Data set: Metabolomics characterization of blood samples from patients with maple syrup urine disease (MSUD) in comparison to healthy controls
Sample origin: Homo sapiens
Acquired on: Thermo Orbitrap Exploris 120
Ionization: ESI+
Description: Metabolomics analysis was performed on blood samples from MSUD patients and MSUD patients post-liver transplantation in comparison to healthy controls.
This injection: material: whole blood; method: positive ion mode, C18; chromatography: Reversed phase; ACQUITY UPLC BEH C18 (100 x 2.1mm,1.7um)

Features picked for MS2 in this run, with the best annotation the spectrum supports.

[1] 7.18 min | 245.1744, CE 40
55.0547,145 = C4H7+ | 67.0547,204 = C5H7+ | 69.0704,320 = C5H9+ | 79.0544,161 = C6H7+ | 81.0701,347 = C6H9+ | 91.0545,193 = C7H7+ | 93.0703,297 = C7H9+ | 95.0853,267 = C7H11+ | 105.0698,203 = C8H9+ | 107.0855,136 = C8H11+ | 119.0849,147 = C9H11+ | 121.1010,438 = C9H13+ | 133.1006,208 = C10H13+ | 139.1117,348 = C9H15O+ | 147.1167,213 = C11H15+ (C2H10O4 lost) | 161.1328,233 = C12H17+ (CH8O4 lost) | 185.1169,227 = C10H17O3+ (C3H8O lost) | 203.1272,1000 = C10H19O4+ (C3H6 lost)
Interpretation: Likely formula C13H24O4 ([M+H]+, ion C13H25O4+). (p = 0.93)

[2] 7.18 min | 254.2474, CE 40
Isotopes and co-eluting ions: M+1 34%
55.0549,225 = C4H7+ | 57.0704,229 = C4H9+ | 69.0703,373 = C5H9+ | 71.0858,93 = C5H11+ | 80.9479,287 | 81.0701,159 = C6H9+ | 83.0859,315 = C6H11+ | 95.0855,112 = C7H11+ | 97.1012,209 = C7H13+ | 100.0751,132 = C5H10NO+ | 112.8959,101 | 114.0899,90 | 116.1436,311 = C7H18N+ | 135.1161,89 = C10H15+ | 165.0886,112 | 219.2113,160 = C16H27+ (H2O + NH3 lost) | 237.2207,206 = C16H29O+ (NH3 lost) | 254.2467,1000 = C16H32NO+ precursor
Interpretation: The ion is C16H32NO+. Class: Fatty Acyls. (p = 1.00)

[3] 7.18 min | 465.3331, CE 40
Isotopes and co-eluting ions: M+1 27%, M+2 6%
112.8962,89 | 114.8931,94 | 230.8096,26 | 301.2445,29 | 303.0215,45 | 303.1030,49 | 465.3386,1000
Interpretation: Unknown.

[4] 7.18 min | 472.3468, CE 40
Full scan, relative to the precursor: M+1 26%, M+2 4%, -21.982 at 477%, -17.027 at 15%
57.0339,55 = C3H5O+ | 59.0497,317 = C3H7O+ | 87.0445,84 = C4H7O2+ | 89.0600,1000 = C4H9O2+ | 90.0633,37 | 96.9218,27 | 103.0754,43 = C5H11O2+ | 112.8953,30 | 117.0906,45 = C6H13O2+ | 129.0903,36 | 147.1014,532 = C7H15O3+ | 148.1040,33 | 205.1428,271 = C10H21O4+ | 212.2384,40 | 263.1827,94 | 303.0701,48 | 321.2238,28 | 455.3209,70 = C22H47O9+ (NH3 lost)
Interpretation: Likely formula C22H46O9 ([M+NH4]+, ion C22H50NO9+). Class: Organooxygen compounds. (p = 0.99)

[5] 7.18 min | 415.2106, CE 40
59.0497,176 = C3H7O+ | 87.0439,35 | 89.0600,515 | 90.0629,39 | 91.0547,57 = C7H7+ | 103.0754,22 | 112.8954,22 | 119.0855,1000 = C9H11+ | 120.0890,70 | 147.1012,278 = C7H15O3+ | 148.1044,44 | 165.0870,33 | 177.0866,34 | 205.1433,124 = C10H21O4+ | 263.1831,36 | 297.2003,27 | 397.2793,60 | 398.2824,26
Interpretation: The ion is C24H31O6+. (p = 0.94)
